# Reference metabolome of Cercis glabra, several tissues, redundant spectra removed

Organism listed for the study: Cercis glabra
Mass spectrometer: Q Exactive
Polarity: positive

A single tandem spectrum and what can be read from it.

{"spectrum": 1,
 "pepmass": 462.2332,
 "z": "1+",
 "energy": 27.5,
 "ions": [[85.0289, 225, "C4H5O2+"], [89.0601, 516, "C4H9O2+"], [93.0704, 148, "C7H9+"], [95.0496, 233, "C6H7O+"], [105.0701, 233, "C8H9+"], [107.0856, 159, "C8H11+"], [109.0649, 160, "C7H9O+"], [111.0440, 165, "C6H7O2+"], [119.0856, 283, "C9H11+"], [131.0855, 179, "C10H11+"], [133.0860, 183, "C6H13O3+"], [135.0804, 169, "C9H11O+"], [145.1011, 183, "C11H13+"], [147.0800, 198, "C10H11O+"], [159.0802, 188, "C11H11O+"], [159.1166, 211, "C12H15+"], [161.0961, 238, "C11H13O+"], [173.1326, 145, "C13H17+"], [175.0757, 153, "C11H11O2+"], [247.1322, 379, "C15H19O3+"], [265.1429, 1000, "C15H21O4+ loss of C6H15NO6"], [283.1762, 377, "C12H27O7+ loss of C9H9NO3"]]}
Interpretation: C21H36NO10+; most likely C21H32O10 as [M+NH4]+. No structure assigned.
